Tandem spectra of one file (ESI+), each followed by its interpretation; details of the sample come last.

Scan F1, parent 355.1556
mz:135.0448 | rel:100
mz:136.0472 | rel:6
mz:137.0600 | rel:11 | ion:C8H9O2+
mz:149.0602 | rel:4 | ion:C9H9O2+
mz:151.0753 | rel:46 | ion:C9H11O2+
mz:161.0576 | rel:3
mz:165.0903 | rel:5
mz:173.0616 | rel:9
mz:189.0910 | rel:5 | ion:C12H13O2+
mz:199.0770 | rel:3
mz:201.0552 | rel:6 | ion:C12H9O3+
mz:291.1075 | rel:3
mz:306.1279 | rel:3
mz:337.1424 | rel:3
Best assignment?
Ion formula C21H23O5+; adduct and structure open. Confidence 0.99. Retention 341 s.
Chance of each structure: COc1ccc(CC2COC=C2Cc2ccc3c(c2)OCO3)cc1OC as [M+H]+ (in silico) (0.15) | 3,4-dimethoxy-3,4-desmethylenedioxycubebin, COc1ccc(CC2COC(O)C2Cc2ccc3c(c2)OCO3)cc1OC as [M+H-H2O]+ (0.13) | 9-Hydroxy-3,4-dimethoxy-3',4'-methylenoxy-9,9'-epoxylignan, COc1ccc(CC2C(Cc3ccc4c(c3)OCO4)COC2O)cc1OC as [M+H-H2O]+ (0.06) | not listed (0.66)

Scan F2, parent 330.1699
mz:103.0544 | rel:14 | ion:C8H7+
mz:112.0754 | rel:14 | ion:C6H10NO+
mz:131.0495 | rel:41 | ion:C9H7O+
mz:135.0444 | rel:15
mz:149.0239 | rel:30 | ion:C8H5O3+
mz:149.0582 | rel:11
mz:154.1232 | rel:80 | ion:C9H16NO+
mz:161.0606 | rel:27 | ion:C10H9O2+
mz:169.0650 | rel:11 | ion:C12H9O+
mz:175.0394 | rel:34 | ion:C10H7O3+
mz:182.1189 | rel:35 | ion:C10H16NO2+
mz:217.0865 | rel:100 | ion:C13H13O3+
mz:218.0883 | rel:10
mz:245.0810 | rel:43 | ion:C14H13O4+
What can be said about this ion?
C19H24NO4+; most likely C19H23NO4 as [M+H]+. No structure assigned. Confidence 0.97. Retention 345 s.

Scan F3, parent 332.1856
mz:86.0975 | rel:36 | ion:C5H12N+
mz:103.0552 | rel:23 | ion:C8H7+
mz:112.0760 | rel:53 | ion:C6H10NO+
mz:129.0698 | rel:22 | ion:C10H9+
mz:131.0490 | rel:100 | ion:C9H7O+
mz:135.0448 | rel:18
mz:157.0659 | rel:38 | ion:C11H9O+
mz:161.0604 | rel:49 | ion:C10H9O2+
mz:185.0583 | rel:9
mz:187.0754 | rel:86 | ion:C12H11O2+
mz:188.0784 | rel:11
mz:229.0873 | rel:11 | ion:C14H13O3+
mz:314.1758 | rel:13 | ion:C19H24NO3+
mz:332.1859 | rel:47 | ion:C19H26NO4+ (precursor)
Annotation?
Ion formula C19H26NO4+; adduct and structure open. Confidence 0.99. Retention 352 s.

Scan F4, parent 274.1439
mz:115.0548 | rel:35 | ion:C9H7+
mz:117.0699 | rel:5 | ion:C9H9+
mz:135.0444 | rel:100
mz:136.0477 | rel:8
mz:143.0496 | rel:35 | ion:C10H7O+
mz:145.0643 | rel:6 | ion:C10H9O+
mz:150.0553 | rel:7 | ion:C8H8NO2+
mz:159.0443 | rel:8 | ion:C10H7O2+
mz:171.0447 | rel:26 | ion:C11H7O2+
mz:172.0481 | rel:4
mz:173.0599 | rel:10 | ion:C11H9O2+ from *C=CC=Cc1ccc2c(c1)OCO2
mz:201.0547 | rel:78 | ion:C12H9O3+ from *C(=O)C=CC=Cc1ccc2c(c1)OCO2
mz:202.0580 | rel:9
mz:274.1438 | rel:7 | ion:C16H20NO3+ (precursor)
Best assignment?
Neutral formula C16H19NO3 ([M+H]+); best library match Piperlonguminine, SMILES CC(C)CNC(=O)C=CC=Cc1ccc2c(c1)OCO2. Isomers are not excluded. Retention 353 s.

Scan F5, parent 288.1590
mz:86.0984 | rel:4
mz:135.0442 | rel:100
mz:136.0476 | rel:9
mz:138.0912 | rel:18 | ion:C8H12NO+ from *C=CC(=O)N1CCCCC1
mz:138.1278 | rel:3
mz:145.0633 | rel:2
mz:166.1230 | rel:8 | ion:C10H16NO+ from *CCC=CC(=O)N1CCCCC1
mz:201.0548 | rel:3
mz:203.0697 | rel:4
mz:288.1599 | rel:16 | ion:C17H22NO3+ (precursor)
Annotation?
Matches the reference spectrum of Piperanine. Formula C17H21NO3, ion [M+H]+, structure O=C(C=CCCc1ccc2c(c1)OCO2)N1CCCCC1. Retention 354 s.

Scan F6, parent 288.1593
mz:86.0969 | rel:2
mz:135.0443 | rel:100
mz:136.0482 | rel:9
mz:138.0919 | rel:25 | ion:C8H12NO+ from *C=CC(=O)N1CCCCC1
mz:153.1152 | rel:4
mz:161.0590 | rel:3
mz:166.1224 | rel:4 | ion:C10H16NO+ from *CCC=CC(=O)N1CCCCC1
mz:201.0541 | rel:3
mz:288.1593 | rel:36 | ion:C17H22NO3+ (precursor)
Identity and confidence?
[M+H]+ of Piperanine (C17H21NO3); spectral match. O=C(C=CCCc1ccc2c(c1)OCO2)N1CCCCC1. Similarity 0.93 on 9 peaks. Retention 355 s.

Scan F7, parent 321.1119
mz:103.0548 | rel:9 | ion:C8H7+
mz:131.0498 | rel:25 | ion:C9H7O+
mz:135.0441 | rel:52
mz:143.0486 | rel:11 | ion:C10H7O+
mz:149.0597 | rel:100 | ion:C9H9O2+
mz:161.0591 | rel:39 | ion:C10H9O2+
mz:165.0586 | rel:12
mz:173.0587 | rel:33
mz:185.0607 | rel:17 | ion:C12H9O2+
mz:201.0553 | rel:40 | ion:C12H9O3+
mz:233.0966 | rel:14 | ion:C17H13O+
mz:261.0907 | rel:10 | ion:C18H13O2+
mz:274.1409 | rel:11
mz:291.1052 | rel:26
Annotation?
Ion formula C20H17O4+; adduct and structure open. Confidence 0.99. Retention 355 s.

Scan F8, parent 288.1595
mz:112.0769 | rel:4
mz:115.0550 | rel:17 | ion:C9H7+
mz:131.0492 | rel:6 | ion:C9H7O+
mz:135.0444 | rel:88
mz:136.0477 | rel:8
mz:138.0917 | rel:17
mz:143.0495 | rel:22 | ion:C10H7O+
mz:159.0445 | rel:5 | ion:C10H7O2+
mz:171.0444 | rel:19 | ion:C11H7O2+
mz:173.0596 | rel:8 | ion:C11H9O2+
mz:201.0548 | rel:100 | ion:C12H9O3+
mz:202.0582 | rel:13
mz:286.1438 | rel:17
mz:288.1595 | rel:18 | ion:C17H22NO3+ (precursor)
Which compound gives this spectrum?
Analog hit: Piperyline | O=C(C=CC=Cc1ccc2c(c1)OCO2)N1CCCC1 | [M+H]+ | delta +16.0313 | +CH4. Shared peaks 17, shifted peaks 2. So [M+H]+ of C17H21NO3. The formula is firmer than the structure. Retention 359 s.

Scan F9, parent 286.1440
mz:112.0763 | rel:4 | ion:C6H10NO+ from *C(=O)N1CCCCC1
mz:115.0548 | rel:30 | ion:C9H7+
mz:135.0443 | rel:50
mz:136.0477 | rel:4
mz:143.0493 | rel:36 | ion:C10H7O+
mz:144.0529 | rel:4
mz:151.0993 | rel:7
mz:159.0441 | rel:9 | ion:C10H7O2+
mz:171.0442 | rel:32 | ion:C11H7O2+
mz:172.0478 | rel:4
mz:173.0596 | rel:13 | ion:C11H9O2+ from *C=CC=Cc1ccc2c(c1)OCO2
mz:201.0548 | rel:100 | ion:C12H9O3+ from *C(=O)C=CC=Cc1ccc2c(c1)OCO2
mz:202.0581 | rel:15
mz:286.1435 | rel:19 | ion:C17H20NO3+ (precursor)
Identity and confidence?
[M+H]+, C17H19NO3, O=C(C=CC=Cc1ccc2c(c1)OCO2)N1CCCCC1, Piperine [level 2]. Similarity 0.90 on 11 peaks. Retention 361 s.

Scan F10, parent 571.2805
mz:135.0441 | rel:5
mz:201.0545 | rel:49 | ion:C12H9O3+
mz:202.0578 | rel:7
mz:286.1439 | rel:100 | ion:C17H20NO3+
mz:287.1470 | rel:54
mz:288.1498 | rel:5
Annotation?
Ion formula C34H39N2O6+; adduct and structure open. Confidence 1.00. Retention 361 s.

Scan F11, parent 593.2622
mz:305.1174 | rel:3
mz:308.1256 | rel:100 | ion:C17H19NNaO3+
mz:309.1292 | rel:20
mz:310.1313 | rel:2
mz:314.1223 | rel:2
mz:326.1361 | rel:19 | ion:C17H21NNaO4+
mz:327.1398 | rel:4
mz:447.6863 | rel:3
mz:450.6945 | rel:8
mz:451.1948 | rel:4
mz:456.6908 | rel:6
mz:457.1917 | rel:4
Identity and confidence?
Ion formula C34H38N2NaO6+; adduct and structure open. Confidence 0.96. Retention 361 s.

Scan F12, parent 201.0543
mz:115.0548 | rel:100 | ion:C9H7+
mz:116.0583 | rel:7
mz:143.0496 | rel:29 | ion:C10H7O+
mz:159.0448 | rel:5 | ion:C10H7O2+
mz:171.0443 | rel:11 | ion:C11H7O2+
mz:173.0603 | rel:3
mz:201.0545 | rel:18 | ion:C12H9O3+ (precursor)
Which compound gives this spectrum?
Ion formula C12H9O3+; adduct and structure open. Confidence 1.00. Retention 363 s.
Chance of each structure: Piperic Acid, O=C(O)C=CC=Cc1ccc2c(c1)OCO2 as [M+H-H2O]+ (0.30) | 4-(1,3-benzodioxol-5-ylmethylidene)cyclobut-2-en-1-one, O=C1C=CC1=Cc1ccc2c(c1)OCO2 as [M+H]+ (0.03) | not listed (0.67)

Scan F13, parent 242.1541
mz:115.0549 | rel:8 | ion:C9H7+
mz:128.0624 | rel:36 | ion:C10H8+•
mz:129.0703 | rel:54 | ion:C10H9+
mz:130.0726 | rel:5
mz:134.0966 | rel:3
mz:145.0623 | rel:2
mz:150.0947 | rel:3
mz:151.0993 | rel:16 | ion:C9H13NO+•
mz:155.0609 | rel:11
mz:156.0630 | rel:3
mz:157.0649 | rel:100 | ion:C11H9O+
mz:158.0679 | rel:10
mz:214.1608 | rel:3
mz:242.1538 | rel:23 | ion:C16H20NO+ (precursor)
Best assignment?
Ion formula C16H20NO+; adduct and structure open. Class: Piperidines. Confidence 1.00. Retention 370 s.

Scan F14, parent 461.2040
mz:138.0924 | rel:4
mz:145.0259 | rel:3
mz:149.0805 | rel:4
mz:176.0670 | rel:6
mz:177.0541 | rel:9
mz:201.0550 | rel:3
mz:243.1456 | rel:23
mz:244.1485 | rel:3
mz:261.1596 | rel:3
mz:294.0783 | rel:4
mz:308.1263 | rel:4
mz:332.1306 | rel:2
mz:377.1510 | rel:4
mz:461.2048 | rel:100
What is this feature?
Unknown. Retention 372 s.

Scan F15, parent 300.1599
mz:103.0547 | rel:18 | ion:C8H7+
mz:131.0498 | rel:55 | ion:C9H7O+
mz:135.0442 | rel:29
mz:141.0699 | rel:100 | ion:C11H9+
mz:142.0738 | rel:11
mz:143.0858 | rel:8 | ion:C11H11+
mz:159.0442 | rel:16 | ion:C10H7O2+
mz:161.0606 | rel:15 | ion:C10H9O2+
mz:169.0646 | rel:90 | ion:C12H9O+
mz:171.0834 | rel:8
mz:197.0600 | rel:36 | ion:C13H9O2+
mz:199.0745 | rel:32
mz:201.0879 | rel:9
mz:227.0703 | rel:32 | ion:C14H11O3+
Annotation?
Ion formula C18H22NO3+; adduct and structure open. Confidence 1.00. Retention 382 s.

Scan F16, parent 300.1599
mz:103.0540 | rel:3
mz:131.0478 | rel:7
mz:135.0440 | rel:100
mz:141.0708 | rel:28 | ion:C11H9+
mz:142.0753 | rel:3
mz:149.0235 | rel:5 | ion:C8H5O3+
mz:169.0651 | rel:23 | ion:C12H9O+
mz:175.0399 | rel:3
mz:187.0755 | rel:5 | ion:C12H11O2+
mz:197.0613 | rel:9
mz:199.0772 | rel:4
mz:201.0910 | rel:3
mz:213.0913 | rel:3
mz:227.0690 | rel:10
Which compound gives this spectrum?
Ion formula C18H22NO3+; adduct and structure open. Class: Benzodioxoles. Confidence 1.00. Retention 383 s.

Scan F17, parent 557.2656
mz:98.0622 | rel:10
mz:112.0753 | rel:4
mz:135.0451 | rel:19
mz:171.0449 | rel:4 | ion:C11H7O2+
mz:173.0603 | rel:4
mz:201.0546 | rel:100 | ion:C12H9O3+
mz:202.0568 | rel:9
mz:272.1278 | rel:89 | ion:C16H18NO3+
mz:273.1324 | rel:18
mz:286.1428 | rel:67
mz:287.1472 | rel:12
mz:430.1642 | rel:12
mz:472.1758 | rel:5 | ion:C28H26NO6+
mz:557.2682 | rel:8 | ion:C33H37N2O6+ (precursor)
What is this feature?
C33H37N2O6+; most likely C33H36N2O6 as [M+H]+. No structure assigned. Confidence 0.93. Retention 385 s.
Chance of each structure for C33H36N2O6 [M+H]+: O=C(C=CC1C(c2ccc3c(c2)OCO3)C(C=CC(=O)N2CCCC2)C1c1ccc2c(c1)OCO2)N1CCCCC1 (in silico) (0.14) | Dipiperamide C, O=C(C1C(C=Cc2ccc3c(c2)OCO3)C(C=Cc2ccc3c(c2)OCO3)C1C(=O)N1CCCC1)N1CCCCC1 (0.06) | O=C(C1C=CC(c2ccc3c(c2)OCO3)C(C(=O)N2CCCC2)C1C=Cc1ccc2c(c1)OCO2)N1CCCCC1 (in silico) (0.03) | not listed (0.77)

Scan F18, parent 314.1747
mz:86.0977 | rel:3
mz:103.0550 | rel:20 | ion:C8H7+
mz:112.0750 | rel:4 | ion:C6H10NO+
mz:129.0707 | rel:6 | ion:C10H9+
mz:131.0496 | rel:100 | ion:C9H7O+
mz:132.0513 | rel:9
mz:135.0448 | rel:9
mz:138.0909 | rel:22 | ion:C8H12NO+
mz:140.1060 | rel:3
mz:149.0601 | rel:11 | ion:C9H9O2+
mz:157.0667 | rel:5
mz:161.0599 | rel:35 | ion:C10H9O2+
mz:187.0769 | rel:15
mz:314.1746 | rel:17 | ion:C19H24NO3+ (precursor)
Which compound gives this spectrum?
Ion formula C19H24NO3+; adduct and structure open. Confidence 1.00. Retention 387 s.

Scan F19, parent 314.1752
mz:103.0553 | rel:25 | ion:C8H7+
mz:104.0586 | rel:2
mz:112.0765 | rel:3
mz:131.0496 | rel:100 | ion:C9H7O+
mz:132.0530 | rel:10
mz:135.0443 | rel:6
mz:138.0917 | rel:22 | ion:C8H12NO+
mz:141.0702 | rel:2
mz:153.1148 | rel:3
mz:161.0599 | rel:28 | ion:C10H9O2+
mz:162.0630 | rel:3
mz:169.0651 | rel:3
mz:201.0912 | rel:2
mz:314.1750 | rel:10 | ion:C19H24NO3+ (precursor)
Which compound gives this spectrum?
Ion formula C19H24NO3+; adduct and structure open. Confidence 1.00. Retention 389 s.

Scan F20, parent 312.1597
mz:103.0551 | rel:6 | ion:C8H7+
mz:112.0763 | rel:7 | ion:C6H10NO+
mz:131.0493 | rel:20 | ion:C9H7O+
mz:138.0917 | rel:5 | ion:C8H12NO+
mz:141.0701 | rel:78 | ion:C11H9+
mz:142.0735 | rel:9
mz:159.0445 | rel:4
mz:161.0597 | rel:6 | ion:C10H9O2+
mz:169.0650 | rel:100 | ion:C12H9O+
mz:170.0682 | rel:12
mz:197.0597 | rel:28 | ion:C13H9O2+
mz:199.0753 | rel:23 | ion:C13H11O2+
mz:227.0702 | rel:48 | ion:C14H11O3+
mz:228.0733 | rel:6
What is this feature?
Ion formula C19H22NO3+; adduct and structure open. Class: Benzodioxoles. Confidence 1.00. Retention 392 s.

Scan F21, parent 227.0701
mz:115.0553 | rel:15 | ion:C9H7+
mz:141.0702 | rel:100 | ion:C11H9+
mz:142.0735 | rel:9
mz:159.0446 | rel:3
mz:169.0651 | rel:40 | ion:C12H9O+
mz:170.0687 | rel:3
mz:197.0601 | rel:7 | ion:C13H9O2+
mz:199.0753 | rel:8 | ion:C13H11O2+
mz:227.0705 | rel:6 | ion:C14H11O3+ (precursor)
Which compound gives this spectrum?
Ion formula C14H11O3+; adduct and structure open. Confidence 0.99. Retention 393 s.

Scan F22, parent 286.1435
mz:112.0798 | rel:2
mz:115.0546 | rel:15 | ion:C9H7+
mz:135.0441 | rel:42
mz:136.0494 | rel:3
mz:143.0503 | rel:21 | ion:C10H7O+
mz:144.0532 | rel:3
mz:151.0975 | rel:5
mz:159.0447 | rel:5 | ion:C10H7O2+
mz:171.0437 | rel:21 | ion:C11H7O2+
mz:172.0485 | rel:3
mz:173.0605 | rel:8 | ion:C11H9O2+ from *C=CC=Cc1ccc2c(c1)OCO2
mz:201.0544 | rel:100 | ion:C12H9O3+ from *C(=O)C=CC=Cc1ccc2c(c1)OCO2
mz:202.0579 | rel:11
mz:286.1429 | rel:14 | ion:C17H20NO3+ (precursor)
Which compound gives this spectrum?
Level 2: Piperine | C17H19NO3 | [M+H]+ | N1(C(=O)C=CC=Cc2ccc3c(c2)OCO3)CCCCC1. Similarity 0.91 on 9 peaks. Retention 394 s.

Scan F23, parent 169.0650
mz:115.0549 | rel:99 | ion:C9H7+
mz:116.0594 | rel:4
mz:139.0541 | rel:9 | ion:C11H7+
mz:140.0611 | rel:7
mz:141.0702 | rel:100 | ion:C11H9+
mz:142.0725 | rel:8
mz:151.0533 | rel:2
mz:169.0642 | rel:23 | ion:C12H9O+ (precursor)
Annotation?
Ion formula C12H9O+; adduct and structure open. Confidence 1.00. Retention 395 s.

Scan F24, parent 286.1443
mz:112.0762 | rel:4 | ion:C6H10NO+ from *C(=O)N1CCCCC1
mz:115.0544 | rel:14 | ion:C9H7+
mz:135.0441 | rel:34
mz:136.0510 | rel:3
mz:138.0939 | rel:3
mz:143.0492 | rel:23 | ion:C10H7O+
mz:151.0992 | rel:4
mz:159.0431 | rel:3
mz:171.0443 | rel:20 | ion:C11H7O2+
mz:172.0480 | rel:3
mz:173.0592 | rel:7 | ion:C11H9O2+ from *C=CC=Cc1ccc2c(c1)OCO2
mz:201.0544 | rel:100 | ion:C12H9O3+ from *C(=O)C=CC=Cc1ccc2c(c1)OCO2
mz:202.0576 | rel:11
mz:286.1426 | rel:12 | ion:C17H20NO3+ (precursor)
Best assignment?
Piperine, C17H19NO3, [M+H]+, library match (level 2). SMILES O=C(C=CC=Cc1ccc2c(c1)OCO2)N1CCCCC1. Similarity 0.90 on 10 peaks. Retention 399 s.

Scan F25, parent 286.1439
mz:112.0756 | rel:4 | ion:C6H10NO+ from *C(=O)N1CCCCC1
mz:115.0541 | rel:20 | ion:C9H7+
mz:116.0602 | rel:3
mz:135.0443 | rel:45
mz:136.0464 | rel:4
mz:138.0905 | rel:4
mz:143.0500 | rel:19 | ion:C10H7O+
mz:151.0977 | rel:4
mz:159.0453 | rel:4 | ion:C10H7O2+
mz:171.0441 | rel:20 | ion:C11H7O2+
mz:173.0581 | rel:9
mz:201.0546 | rel:100 | ion:C12H9O3+ from *C(=O)C=CC=Cc1ccc2c(c1)OCO2
mz:202.0584 | rel:12
mz:286.1423 | rel:16 | ion:C17H20NO3+ (precursor)
What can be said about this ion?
[M+H]+ of Piperine (C17H19NO3); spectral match. O=C(C=CC=Cc1ccc2c(c1)OCO2)N1CCCCC1. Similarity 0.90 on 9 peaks. Retention 403 s.

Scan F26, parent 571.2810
mz:112.0764 | rel:3
mz:135.0439 | rel:9
mz:173.0591 | rel:2
mz:201.0547 | rel:61 | ion:C12H9O3+
mz:202.0585 | rel:9
mz:286.1441 | rel:100 | ion:C17H20NO3+
mz:287.1470 | rel:23
Which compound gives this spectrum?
Ion formula C34H39N2O6+; adduct and structure open. Confidence 1.00. Retention 405 s.

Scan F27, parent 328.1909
mz:98.0607 | rel:7 | ion:C5H8NO+
mz:124.0769 | rel:5 | ion:C7H10NO+
mz:131.0497 | rel:15 | ion:C9H7O+
mz:135.0447 | rel:100
mz:136.0478 | rel:8
mz:145.0645 | rel:3 | ion:C10H9O+
mz:149.0594 | rel:3 | ion:C9H9O2+
mz:157.0655 | rel:3 | ion:C11H9O+
mz:161.0597 | rel:8 | ion:C10H9O2+
mz:187.0752 | rel:3 | ion:C12H11O2+
mz:199.1118 | rel:7 | ion:C14H15O+
mz:206.1552 | rel:5 | ion:C13H20NO+
mz:229.1221 | rel:16 | ion:C15H17O2+
mz:328.1911 | rel:37 | ion:C20H26NO3+ (precursor)
Annotation?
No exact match. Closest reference: Pipernonaline, O=C(C=CCCCCC=Cc1ccc2c(c1)OCO2)N1CCCCC1 ([M+H]+ 342.2064), shifted by -14.0157 (-CH2). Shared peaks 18, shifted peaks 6. That gives C20H25NO3 ([M+H]+). Treat the relationship as a lead only. Retention 405 s.

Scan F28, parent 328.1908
mz:103.0551 | rel:22 | ion:C8H7+
mz:104.0590 | rel:2
mz:131.0494 | rel:100 | ion:C9H7O+
mz:132.0527 | rel:9
mz:135.0443 | rel:8
mz:152.1073 | rel:5 | ion:C9H14NO+
mz:161.0600 | rel:28 | ion:C10H9O2+
mz:162.0633 | rel:3
mz:167.1307 | rel:8
mz:187.0750 | rel:2
mz:328.1906 | rel:4 | ion:C20H26NO3+ (precursor)
What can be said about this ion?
Ion formula C20H26NO3+; adduct and structure open. Class: Benzodioxoles. Confidence 1.00. Retention 408 s.

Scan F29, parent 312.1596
mz:103.0548 | rel:9 | ion:C8H7+
mz:112.0774 | rel:11
mz:131.0482 | rel:36
mz:135.0430 | rel:20
mz:138.0910 | rel:8 | ion:C8H12NO+
mz:141.0696 | rel:69 | ion:C11H9+
mz:149.0619 | rel:13
mz:161.0618 | rel:12
mz:169.0645 | rel:100 | ion:C12H9O+
mz:170.0688 | rel:13
mz:197.0612 | rel:22
mz:199.0758 | rel:13 | ion:C13H11O2+
mz:227.0707 | rel:61 | ion:C14H11O3+
mz:312.1571 | rel:8 | ion:C19H22NO3+ (precursor)
Annotation?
Ion formula C19H22NO3+; adduct and structure open. Class: Benzodioxoles. Confidence 1.00. Retention 409 s.

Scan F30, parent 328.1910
mz:103.0553 | rel:24 | ion:C8H7+
mz:104.0586 | rel:2
mz:131.0497 | rel:100 | ion:C9H7O+
mz:132.0529 | rel:9
mz:135.0443 | rel:3
mz:152.1074 | rel:5 | ion:C9H14NO+
mz:161.0600 | rel:24 | ion:C10H9O2+
mz:167.1309 | rel:6
mz:328.1910 | rel:2 | ion:C20H26NO3+ (precursor)
Best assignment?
Ion formula C20H26NO3+; adduct and structure open. Class: Benzodioxoles. Confidence 1.00. Retention 409 s.

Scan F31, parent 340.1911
mz:129.0700 | rel:45 | ion:C10H9+
mz:131.0495 | rel:16 | ion:C9H7O+
mz:133.0646 | rel:8 | ion:C9H9O+
mz:135.0447 | rel:17
mz:138.0920 | rel:11 | ion:C8H12NO+
mz:157.0650 | rel:80 | ion:C11H9O+
mz:158.0680 | rel:10
mz:159.0432 | rel:7
mz:187.0758 | rel:100 | ion:C12H11O2+
mz:188.0782 | rel:13
mz:213.0922 | rel:8 | ion:C14H13O2+
mz:227.1066 | rel:7 | ion:C15H15O2+
mz:255.1005 | rel:9
mz:340.1925 | rel:13 | ion:C21H26NO3+ (precursor)
Annotation?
Ion formula C21H26NO3+; adduct and structure open. Class: Benzodioxoles. Confidence 0.98. Retention 418 s.

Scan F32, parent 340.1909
mz:103.0565 | rel:20
mz:112.0760 | rel:38 | ion:C6H10NO+
mz:129.0704 | rel:59 | ion:C10H9+
mz:131.0502 | rel:58 | ion:C9H7O+
mz:133.0652 | rel:22 | ion:C9H9O+
mz:135.0443 | rel:57
mz:157.0655 | rel:67 | ion:C11H9O+
mz:159.0442 | rel:30 | ion:C10H7O2+
mz:161.0597 | rel:26 | ion:C10H9O2+
mz:187.0756 | rel:100 | ion:C12H11O2+
mz:213.0904 | rel:16
mz:227.1066 | rel:19 | ion:C15H15O2+
mz:255.1022 | rel:18 | ion:C16H15O3+
mz:340.1923 | rel:33 | ion:C21H26NO3+ (precursor)
What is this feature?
Ion formula C21H26NO3+; adduct and structure open. Confidence 0.98. Retention 419 s.

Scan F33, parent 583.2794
mz:98.0614 | rel:14
mz:135.0438 | rel:11
mz:169.0651 | rel:17 | ion:C12H9O+
mz:199.0761 | rel:14 | ion:C13H11O2+
mz:201.0547 | rel:73 | ion:C12H9O3+
mz:227.0703 | rel:100 | ion:C14H11O3+
mz:241.0479 | rel:11
mz:272.1281 | rel:28 | ion:C16H18NO3+
mz:284.1283 | rel:71 | ion:C17H18NO3+
mz:286.1438 | rel:54 | ion:C17H20NO3+
mz:298.1436 | rel:41 | ion:C18H20NO3+
mz:302.1386 | rel:21 | ion:C17H20NO4+
mz:312.1581 | rel:16 | ion:C16H24O6+•
mz:498.1931 | rel:10 | ion:C30H28NO6+
Which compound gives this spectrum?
C35H39N2O6+; most likely C35H38N2O6 as [M+H]+. No structure assigned. Confidence 0.92. Retention 420 s.

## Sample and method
Source given for the study: food metagenome
Acquired on: maXis
Study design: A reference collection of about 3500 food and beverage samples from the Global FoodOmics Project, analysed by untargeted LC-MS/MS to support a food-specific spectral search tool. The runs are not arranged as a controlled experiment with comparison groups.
Extract: ethanol
Method: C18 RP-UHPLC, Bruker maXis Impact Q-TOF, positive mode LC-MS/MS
Material: food and beverage
Title: Global Foodomics dataset 3500
